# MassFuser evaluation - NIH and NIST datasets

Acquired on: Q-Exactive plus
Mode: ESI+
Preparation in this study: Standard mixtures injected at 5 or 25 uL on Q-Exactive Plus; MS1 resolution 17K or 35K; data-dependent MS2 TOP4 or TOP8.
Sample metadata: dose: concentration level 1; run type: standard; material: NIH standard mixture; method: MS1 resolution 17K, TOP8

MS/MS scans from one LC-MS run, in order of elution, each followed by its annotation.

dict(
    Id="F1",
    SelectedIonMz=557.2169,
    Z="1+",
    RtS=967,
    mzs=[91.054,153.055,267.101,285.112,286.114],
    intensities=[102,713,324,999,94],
    ion=["C7H7+","C8H9O3+","C17H15O3+","C17H17O4+",""]
)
The ion is C33H33O8+. (p = 0.99)

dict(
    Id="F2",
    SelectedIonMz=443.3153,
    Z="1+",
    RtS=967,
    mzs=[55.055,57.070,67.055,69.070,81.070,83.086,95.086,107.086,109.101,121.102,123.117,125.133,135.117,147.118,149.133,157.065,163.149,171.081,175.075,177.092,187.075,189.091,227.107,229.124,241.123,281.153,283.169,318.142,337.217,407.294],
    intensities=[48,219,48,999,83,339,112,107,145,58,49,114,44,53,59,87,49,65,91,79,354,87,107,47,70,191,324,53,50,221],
    ion=["C4H7+","C4H9+","C5H7+","C5H9+","C6H9+","C6H11+","C7H11+","C8H11+","C8H13+","C9H13+","C9H15+","C9H17+","C10H15+","C11H15+","C11H17+","C11H9O+","C12H19+","C12H11O+","C11H11O2+","C11H13O2+","C12H11O2+","C12H13O2+","C15H15O2+","C15H17O2+","C16H17O2+","","C19H23O2+ (loss of C9H20O2)","","","C28H39O2+ (loss of 2 H2O)"]
)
Likely formula C28H42O4 ([M+H]+, ion C28H43O4+). (p = 0.91)

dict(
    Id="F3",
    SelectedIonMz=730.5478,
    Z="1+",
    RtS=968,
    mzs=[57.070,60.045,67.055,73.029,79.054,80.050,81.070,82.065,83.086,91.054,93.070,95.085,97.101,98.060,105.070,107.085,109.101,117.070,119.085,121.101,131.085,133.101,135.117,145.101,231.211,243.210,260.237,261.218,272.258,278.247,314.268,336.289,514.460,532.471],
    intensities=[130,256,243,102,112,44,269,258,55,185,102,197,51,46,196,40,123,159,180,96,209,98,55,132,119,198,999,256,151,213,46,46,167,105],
    ion=["C4H9+","C2H6NO+","C5H7+","C3H5O2+","C6H7+","C5H6N+","C6H9+","C5H8N+","C6H11+","C7H7+","C7H9+","C7H11+","C7H13+","C5H8NO+","C8H9+","C8H11+","C8H13+","C9H9+","C9H11+","C9H13+","C10H11+","C10H13+","C10H15+","C11H13+","C17H27+","C18H27+","C18H30N+","","C16H34NO2+","C18H32NO+","C18H36NO3+","C21H38NO2+","","C34H62NO3+ (loss of C6H14O7)"]
)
The ion is C40H76NO10+. This ion alone may not settle the call. (p = 0.93)

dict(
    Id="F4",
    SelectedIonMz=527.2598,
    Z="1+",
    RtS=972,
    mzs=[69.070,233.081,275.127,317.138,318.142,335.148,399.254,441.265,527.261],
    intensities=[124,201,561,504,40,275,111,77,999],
    ion=["C5H9+","C13H13O4+","C16H19O4+","C18H21O5+","","","C25H35O4+ (loss of C3H5NaO4)","C27H37O5+ (loss of CH3NaO3)","precursor"]
)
The ion is C28H40NaO8+. This ion alone may not settle the call. (p = 0.95)

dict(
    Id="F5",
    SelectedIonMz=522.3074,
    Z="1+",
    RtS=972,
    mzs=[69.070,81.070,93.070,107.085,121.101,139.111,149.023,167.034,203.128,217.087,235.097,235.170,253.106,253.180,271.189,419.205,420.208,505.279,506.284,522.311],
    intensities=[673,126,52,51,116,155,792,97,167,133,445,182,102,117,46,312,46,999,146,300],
    ion=["C5H9+","C6H9+","C7H9+","C8H11+","C9H13+","C9H15O+","C8H5O3+","C8H7O4+","C10H19O4+","C13H13O3+","C13H15O4+","C15H23O2+","C13H17O5+","C15H25O3+","C15H27O4+","C23H31O7+ (loss of C5H13NO)","","C28H41O8+ (loss of NH3)","","precursor"]
)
Likely formula C28H40O8 ([M+NH4]+, ion C28H44NO8+). (p = 0.98).
Possible structures for C28H40O8 [M+NH4]+ (probability): CC1(C)COC(=O)CCCCCCCCC(=O)OCC(C)(C)COC(=O)c2cccc(c2)C(=O)OC1 0.21; something else 0.79

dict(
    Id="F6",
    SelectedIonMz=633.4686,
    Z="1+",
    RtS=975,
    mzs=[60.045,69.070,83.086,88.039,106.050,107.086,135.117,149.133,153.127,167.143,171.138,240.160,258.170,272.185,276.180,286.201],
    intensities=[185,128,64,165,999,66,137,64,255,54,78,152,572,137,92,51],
    ion=["C2H6NO+","C5H9+","C6H11+","C3H6NO2+","C3H8NO3+","C8H11+","C10H15+","C11H17+","C10H17O+","C11H19O+","C10H19O2+","C13H22NO3+","C13H24NO4+","C14H26NO4+","C13H26NO5+","C15H28NO4+"]
)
Best ion formula, uncertain: C33H65N2O9+. This ion alone may not settle the call. (p = 0.85)

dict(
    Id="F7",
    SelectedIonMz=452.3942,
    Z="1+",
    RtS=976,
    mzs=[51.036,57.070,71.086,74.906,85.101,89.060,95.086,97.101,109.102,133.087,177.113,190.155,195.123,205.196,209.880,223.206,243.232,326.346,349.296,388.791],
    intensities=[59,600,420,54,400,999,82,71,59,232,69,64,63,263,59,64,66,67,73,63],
    ion=["","C4H9+","C5H11+","","C6H13+","","C7H11+","C7H13+","C8H13+","","","","C8H19O5+","C15H25+","","C15H27O+","C15H31O2+","","C19H41O5+ (loss of C5H13NO)",""]
)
Likely formula C24H50O6 ([M+NH4]+, ion C24H54NO6+). Class: Organooxygen compounds. (p = 0.91).
Possible structures for C24H50O6 [M+NH4]+ (probability): CCCCCCCCCCCCCCOCCOCCOCCOCCOCCO 0.46; something else 0.54

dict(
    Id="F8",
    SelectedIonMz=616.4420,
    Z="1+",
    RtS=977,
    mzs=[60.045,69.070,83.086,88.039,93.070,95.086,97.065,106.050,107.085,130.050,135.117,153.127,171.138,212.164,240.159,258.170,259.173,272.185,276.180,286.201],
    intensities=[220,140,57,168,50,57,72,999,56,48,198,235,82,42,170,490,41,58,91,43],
    ion=["C2H6NO+","C5H9+","C6H11+","C3H6NO2+","C7H9+","C7H11+","C6H9O+","C3H8NO3+","C8H11+","C5H8NO3+","C10H15+","C10H17O+","C10H19O2+","C12H22NO2+","C13H22NO3+","C13H24NO4+","","C14H26NO4+","C13H26NO5+","C15H28NO4+"]
)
The ion is C33H62NO9+. Class: Carboxylic acids and derivatives. (p = 0.99)

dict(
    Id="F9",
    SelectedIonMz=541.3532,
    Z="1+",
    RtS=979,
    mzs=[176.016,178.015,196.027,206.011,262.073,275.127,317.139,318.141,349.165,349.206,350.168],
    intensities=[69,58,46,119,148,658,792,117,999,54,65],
    ion=["","","","","","C16H19O4+","C18H21O5+","","C19H25O6+ (loss of C14H24)","",""]
)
Likely formula C33H48O6 ([M+H]+, ion C33H49O6+). (p = 0.96).
Possible structures for C33H48O6 [M+H]+ (probability): C=C(C)C(CC=C(C)C)CC1(CC=C(C)C)C(=O)C(C(CCC)CC(=O)OC)=C(O)C2=C1OC(C)C(C)C2=O 0.09; C=C(C)C1CC(CC2(CC=C(C)C)C(=O)C(C(CCC)CC(=O)OC)=C3OC(C)C(C)C(=O)C3=C2O)C1(C)C (in silico) 0.03; C=C(C)CCC(CC1(CC=C(C)C)C(=O)C(C(CCC)CC(=O)OC)=C2OC(C)C(C)C(=O)C2=C1O)C(=C)C (in silico) 0.03; something else 0.85

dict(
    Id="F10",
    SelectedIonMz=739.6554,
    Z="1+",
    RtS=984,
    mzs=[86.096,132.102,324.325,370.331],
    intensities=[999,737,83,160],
    ion=["C5H12N+","C6H14NO2+","C21H42NO+","C22H44NO3+"]
)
The ion is C44H87N2O6+. (p = 0.99).
Possible structures for C22H43NO3 [2M+H]+ (probability): Leu-C16:0, CCCCCCCCCCCCCCCC(=O)NC(CC(C)C)C(=O)O 0.30; N-Palmitoyl isoleucine, CCCCCCCCCCCCCCCC(=O)NC(C(=O)O)C(C)CC 0.09; 2-(hexadecanoylamino)hexanoic acid, CCCCCCCCCCCCCCCC(=O)NC(CCCC)C(=O)O 0.04; something else 0.57

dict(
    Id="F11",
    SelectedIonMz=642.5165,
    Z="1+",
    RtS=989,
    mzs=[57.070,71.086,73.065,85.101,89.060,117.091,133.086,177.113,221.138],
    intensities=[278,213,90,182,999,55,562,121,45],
    ion=["C4H9+","C5H11+","C4H9O+","C6H13+","C4H9O2+","C6H13O2+","C6H13O3+","C8H17O4+","C10H21O5+"]
)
Likely formula C33H68O10 ([M+NH4]+, ion C33H72NO10+). (p = 0.98).
Possible structures for C33H68O10 [M+NH4]+ (probability): CCCCCCCCCCCCCCCOCCOCCOCCOCCOCCOCCOCCOCCOCCO 0.30; something else 0.70

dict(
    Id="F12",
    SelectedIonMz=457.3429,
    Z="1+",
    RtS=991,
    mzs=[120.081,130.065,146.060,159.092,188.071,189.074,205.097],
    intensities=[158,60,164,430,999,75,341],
    ion=["C8H10N+","C9H8N+","C9H8NO+","C10H11N2+","C11H10NO2+","","C11H13N2O2+"]
)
Level 2: C28H44N2O3 | [M+H]+ | C(C)CCCCCCCCCCCCCCC(=O)NC(Cc1c[nH]c2ccccc12)C(=O)O Branching and double-bond position are not determined by this spectrum.

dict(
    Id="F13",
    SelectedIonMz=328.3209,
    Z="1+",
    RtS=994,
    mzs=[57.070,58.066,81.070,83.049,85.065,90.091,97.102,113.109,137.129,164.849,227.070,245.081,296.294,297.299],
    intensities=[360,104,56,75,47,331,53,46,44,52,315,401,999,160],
    ion=["C4H9+","C3H8N+","C6H9+","C5H7O+","C5H9O+","C4H12NO+","C7H13+","","","","","","C19H38NO+ (loss of CH4O)",""]
)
The ion is C20H42NO2+. (p = 1.00)

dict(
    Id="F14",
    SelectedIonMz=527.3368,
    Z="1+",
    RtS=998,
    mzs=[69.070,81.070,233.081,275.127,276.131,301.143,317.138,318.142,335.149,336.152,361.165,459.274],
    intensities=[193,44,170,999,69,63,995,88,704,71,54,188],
    ion=["C5H9+","C6H9+","C13H13O4+","C16H19O4+","","C18H21O4+","C18H21O5+","","C18H23O6+ (loss of C14H24)","","C20H25O6+ (loss of C12H22)","C27H39O6+ (loss of C5H8)"]
)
Likely formula C32H46O6 ([M+H]+, ion C32H47O6+). (p = 0.94).
Possible structures for C32H46O6 [M+H]+ (probability): C=C(C)C(CC=C(C)C)CC1(CC=C(C)C)C(=O)C2=C(OC(C)C(C)C2=O)C(C(CCC)CC(=O)O)=C1O 0.48; C=C(C)C1C(CC2(CC=C(C)C)C(=O)C(C(CCC)CC(=O)O)=C3OC(C)(C)CC(=O)C3=C2O)CC1(C)C 0.16; C=C(C)CCC(CC1(CC=C(C)C)C(=O)C(C(CCC)CC(=O)O)=C(O)C2=C1OC(C)C(C)C2=O)C(=C)C 0.12; C=C(C)C1CC(CC2(CC=C(C)C)C(=O)C3=C(OC(C)C(C)C3=O)C(C(CCC)CC(=O)O)=C2O)C1(C)C 0.05; something else 0.19

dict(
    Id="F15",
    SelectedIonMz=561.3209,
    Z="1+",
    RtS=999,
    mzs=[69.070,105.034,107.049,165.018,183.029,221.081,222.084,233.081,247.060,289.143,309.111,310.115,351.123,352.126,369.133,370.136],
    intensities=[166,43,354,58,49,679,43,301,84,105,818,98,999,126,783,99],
    ion=["C5H9+","C7H5O+","C7H7O+","C8H5O4+","C8H7O5+","C12H13O4+","","C13H13O4+","C13H11O5+","C17H21O4+","C19H17O4+","","C21H19O5+","","C21H21O6+ (loss of C14H24)",""]
)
Likely formula C35H44O6 ([M+H]+, ion C35H45O6+). Class: Phenylpropanoic acids. (p = 0.99).
Possible structures for C35H44O6 [M+H]+ (probability): Brasiliensophyllic acid b, C=C(C)C1CC(CC2(CC=C(C)C)C(=O)C3=C(OC(C)C(C)C3=O)C(C(CC(=O)O)c3ccccc3)=C2O)C1(C)C 0.29; C=C(C)C(CC=C(C)C)CC1(CC=C(C)C)C(=O)C(C(CC(=O)O)c2ccccc2)=C(O)C2=C1OC(C)C(C)C2=O 0.22; something else 0.49

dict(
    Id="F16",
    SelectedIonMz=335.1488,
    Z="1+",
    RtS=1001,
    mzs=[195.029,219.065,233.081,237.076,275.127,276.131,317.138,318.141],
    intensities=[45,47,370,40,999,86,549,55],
    ion=["C9H7O5+ (loss of C9H16O)","C12H11O4+ (loss of C6H12O2)","C13H13O4+ (loss of C5H10O2)","C12H13O5+ (loss of C6H10O)","C16H19O4+ (loss of C2H4O2)","","C18H21O5+ (loss of H2O)",""]
)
Best ion formula, uncertain: C18H23O6+. (p = 0.70)

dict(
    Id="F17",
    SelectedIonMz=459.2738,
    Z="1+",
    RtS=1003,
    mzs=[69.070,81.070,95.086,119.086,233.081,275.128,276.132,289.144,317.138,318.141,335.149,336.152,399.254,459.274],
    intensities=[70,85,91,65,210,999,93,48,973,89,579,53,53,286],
    ion=["C5H9+","C6H9+","C7H11+","C9H11+","C13H13O4+","C16H19O4+ (loss of C11H20O2)","","C17H21O4+ (loss of C10H18O2)","C18H21O5+ (loss of C9H18O)","","C18H23O6+ (loss of C9H16)","","C25H35O4+ (loss of C2H4O2)","precursor"]
)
Best ion formula, uncertain: C27H39O6+. (p = 0.85)

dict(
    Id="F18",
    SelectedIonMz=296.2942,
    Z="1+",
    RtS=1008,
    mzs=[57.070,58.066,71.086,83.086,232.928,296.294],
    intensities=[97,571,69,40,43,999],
    ion=["C4H9+","C3H8N+","C5H11+","C6H11+","","precursor"]
)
The ion is C19H38NO+. (p = 1.00)
